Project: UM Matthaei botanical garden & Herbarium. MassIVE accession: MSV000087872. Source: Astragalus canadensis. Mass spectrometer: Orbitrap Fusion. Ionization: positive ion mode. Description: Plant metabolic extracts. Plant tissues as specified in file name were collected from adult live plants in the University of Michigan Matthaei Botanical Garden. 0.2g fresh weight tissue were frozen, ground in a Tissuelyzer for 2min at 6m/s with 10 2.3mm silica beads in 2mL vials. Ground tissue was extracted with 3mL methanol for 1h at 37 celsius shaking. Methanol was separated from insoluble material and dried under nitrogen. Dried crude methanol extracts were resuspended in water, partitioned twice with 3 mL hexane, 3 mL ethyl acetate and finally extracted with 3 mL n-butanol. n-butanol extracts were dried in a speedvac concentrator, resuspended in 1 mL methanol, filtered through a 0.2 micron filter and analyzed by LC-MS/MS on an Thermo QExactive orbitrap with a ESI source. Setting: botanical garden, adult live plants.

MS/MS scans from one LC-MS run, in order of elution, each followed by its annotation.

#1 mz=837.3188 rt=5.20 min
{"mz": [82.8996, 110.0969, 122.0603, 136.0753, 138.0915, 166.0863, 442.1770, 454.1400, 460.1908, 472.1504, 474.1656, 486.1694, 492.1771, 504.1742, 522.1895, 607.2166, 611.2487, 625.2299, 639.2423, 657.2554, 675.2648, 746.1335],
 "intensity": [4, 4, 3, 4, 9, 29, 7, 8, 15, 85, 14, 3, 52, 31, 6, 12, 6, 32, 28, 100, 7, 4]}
Ion C41H49N4O15+, likely [M+H]+ of C41H48N4O15; structure open. Class: Tetrapyrroles and derivatives.
Peak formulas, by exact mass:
- 138.0915 C8H12NO+
- 166.0863 C9H12NO2+
- 442.1770 C26H24N3O4+
- 454.1400 C26H20N3O5+
- 460.1908 C31H26NO3+
- 472.1504 C26H22N3O6+
- 474.1656 C26H24N3O6+
- 492.1771 C26H26N3O7+
- 504.1742 C21H30NO13+
- 522.1895 C27H28N3O8+

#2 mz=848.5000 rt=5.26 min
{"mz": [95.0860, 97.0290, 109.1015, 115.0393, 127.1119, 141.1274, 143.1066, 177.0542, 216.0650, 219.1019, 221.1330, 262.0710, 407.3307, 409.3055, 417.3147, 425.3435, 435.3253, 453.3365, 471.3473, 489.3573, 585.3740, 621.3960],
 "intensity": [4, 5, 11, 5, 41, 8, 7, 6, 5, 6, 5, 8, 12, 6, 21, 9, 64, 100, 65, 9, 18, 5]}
Ion C42H74NO16+, likely [M+NH4]+ of C42H70O16; structure open.
Peak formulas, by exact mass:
- 95.0860 C7H11+
- 97.0290 C5H5O2+
- 109.1015 C8H13+
- 115.0393 C5H7O3+
- 127.1119 C8H15O+
- 141.1274 C9H17O+
- 143.1066 C8H15O2+
- 177.0542 C10H9O3+
- 219.1019 C13H15O3+
- 221.1330 C17H17+
- 262.0710 C13H12NO5+
- 407.3307 C29H43O+
- 417.3147 C30H41O+
- 425.3435 C29H45O2+
- 435.3253 C30H43O2+
- 453.3365 C30H45O3+
- 471.3473 C30H47O4+
- 489.3573 C30H49O5+

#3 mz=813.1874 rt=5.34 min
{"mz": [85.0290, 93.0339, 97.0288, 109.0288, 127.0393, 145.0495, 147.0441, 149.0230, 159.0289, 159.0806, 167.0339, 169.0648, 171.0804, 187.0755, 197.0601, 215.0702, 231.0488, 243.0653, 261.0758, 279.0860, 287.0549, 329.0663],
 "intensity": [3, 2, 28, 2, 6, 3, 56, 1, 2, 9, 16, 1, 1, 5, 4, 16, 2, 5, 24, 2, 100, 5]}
The ion is C38H37O20+. Class: Flavonoids.
Peak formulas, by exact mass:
- 97.0288 C5H5O2+
- 127.0393 C6H7O3+
- 147.0441 C9H7O2+
- 159.0806 C11H11O+
- 167.0339 C8H7O4+
- 187.0755 C12H11O2+
- 197.0601 C13H9O2+
- 215.0702 C13H11O3+
- 243.0653 C14H11O4+
- 261.0758 C14H13O5+
- 287.0549 C15H11O6+
- 329.0663 C17H13O7+

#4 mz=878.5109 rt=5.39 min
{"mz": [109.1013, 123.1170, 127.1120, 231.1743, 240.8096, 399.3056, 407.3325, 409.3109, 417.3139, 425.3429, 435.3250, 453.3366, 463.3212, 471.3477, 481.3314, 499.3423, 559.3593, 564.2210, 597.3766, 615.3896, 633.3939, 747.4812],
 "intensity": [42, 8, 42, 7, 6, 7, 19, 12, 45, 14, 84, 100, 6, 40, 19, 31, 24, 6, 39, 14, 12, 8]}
The ion is C43H76NO17+.
Peak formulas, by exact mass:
- 109.1013 C8H13+
- 127.1120 C8H15O+
- 231.1743 C16H23O+
- 399.3056 C30H39+
- 407.3325 C29H43O+
- 409.3109 C28H41O2+
- 425.3429 C29H45O2+
- 435.3250 C30H43O2+
- 453.3366 C30H45O3+
- 463.3212 C31H43O3+
- 471.3477 C30H47O4+
- 481.3314 C31H45O4+

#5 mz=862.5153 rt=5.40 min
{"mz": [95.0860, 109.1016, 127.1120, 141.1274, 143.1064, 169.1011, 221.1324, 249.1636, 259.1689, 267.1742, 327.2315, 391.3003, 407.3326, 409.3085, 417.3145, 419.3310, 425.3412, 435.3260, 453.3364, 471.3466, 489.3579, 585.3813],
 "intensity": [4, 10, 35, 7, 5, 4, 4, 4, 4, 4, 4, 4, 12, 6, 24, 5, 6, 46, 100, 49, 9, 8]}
Ion C43H76NO16+, likely [M+NH4]+ of C43H72O16; structure open.
Peak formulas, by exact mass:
- 95.0860 C7H11+
- 109.1016 C8H13+
- 127.1120 C8H15O+
- 141.1274 C9H17O+
- 143.1064 C8H15O2+
- 407.3326 C29H43O+
- 417.3145 C30H41O+
- 419.3310 C30H43O+
- 425.3412 C29H45O2+
- 435.3260 C30H43O2+
- 453.3364 C30H45O3+
- 471.3466 C30H47O4+
- 489.3579 C30H49O5+

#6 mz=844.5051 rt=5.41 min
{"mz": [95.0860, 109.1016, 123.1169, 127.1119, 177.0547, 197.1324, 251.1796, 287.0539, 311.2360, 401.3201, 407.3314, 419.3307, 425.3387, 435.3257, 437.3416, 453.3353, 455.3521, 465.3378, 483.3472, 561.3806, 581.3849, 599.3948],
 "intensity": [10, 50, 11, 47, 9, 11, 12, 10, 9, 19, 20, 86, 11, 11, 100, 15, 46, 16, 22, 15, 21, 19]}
Ion C43H74NO15+, likely [M+NH4]+ of C43H70O15; structure open.
Peak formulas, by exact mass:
- 95.0860 C7H11+
- 109.1016 C8H13+
- 127.1119 C8H15O+
- 177.0547 C10H9O3+
- 197.1324 C15H17+
- 251.1796 C19H23+
- 401.3201 C30H41+
- 407.3314 C29H43O+
- 419.3307 C30H43O+
- 435.3257 C30H43O2+
- 437.3416 C30H45O2+
- 453.3353 C30H45O3+
- 455.3521 C30H47O3+
- 483.3472 C31H47O4+
- 561.3806 C33H53O7+

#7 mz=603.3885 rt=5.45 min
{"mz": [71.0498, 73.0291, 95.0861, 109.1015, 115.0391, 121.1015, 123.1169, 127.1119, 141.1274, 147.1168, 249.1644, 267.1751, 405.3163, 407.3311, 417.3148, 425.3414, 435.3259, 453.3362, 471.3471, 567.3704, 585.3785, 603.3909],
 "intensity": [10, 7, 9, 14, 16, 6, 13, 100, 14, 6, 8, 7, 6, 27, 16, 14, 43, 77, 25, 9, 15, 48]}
The ion is C35H55O8+.
Peak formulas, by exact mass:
- 71.0498 C4H7O+
- 73.0291 C3H5O2+
- 95.0861 C7H11+
- 109.1015 C8H13+
- 115.0391 C5H7O3+
- 121.1015 C9H13+
- 127.1119 C8H15O+
- 141.1274 C9H17O+
- 147.1168 C11H15+
- 249.1644 C19H21+
- 267.1751 C19H23O+
- 405.3163 C29H41O+
- 407.3311 C29H43O+
- 425.3414 C29H45O2+
- 435.3259 C30H43O2+
- 453.3362 C30H45O3+
- 471.3471 C30H47O4+
- 567.3704 C35H51O6+ (2 H2O lost)
- 585.3785 C35H53O7+ (H2O lost)
- 603.3909 precursor

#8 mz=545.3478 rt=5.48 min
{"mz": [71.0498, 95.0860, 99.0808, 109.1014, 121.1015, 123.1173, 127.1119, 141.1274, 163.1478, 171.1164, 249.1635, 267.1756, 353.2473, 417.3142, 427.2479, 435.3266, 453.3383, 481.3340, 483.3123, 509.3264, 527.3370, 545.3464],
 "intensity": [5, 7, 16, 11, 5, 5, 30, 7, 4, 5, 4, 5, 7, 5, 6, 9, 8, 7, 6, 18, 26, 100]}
The ion is C32H49O7+.
Peak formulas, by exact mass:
- 71.0498 C4H7O+
- 95.0860 C7H11+
- 99.0808 C6H11O+
- 109.1014 C8H13+
- 121.1015 C9H13+
- 127.1119 C8H15O+
- 141.1274 C9H17O+
- 163.1478 C12H19+
- 171.1164 C13H15+
- 249.1635 C19H21+
- 267.1756 C19H23O+
- 353.2473 C24H33O2+
- 417.3142 C30H41O+
- 427.2479 C26H35O5+
- 435.3266 C30H43O2+
- 453.3383 C30H45O3+ (C2H4O4 lost)
- 481.3340 C31H45O4+ (CH2O2 + H2O lost)
- 483.3123 C30H43O5+ (C2H6O2 lost)
- 509.3264 C32H45O5+ (2 H2O lost)
- 527.3370 C32H47O6+ (H2O lost)
- 545.3464 precursor
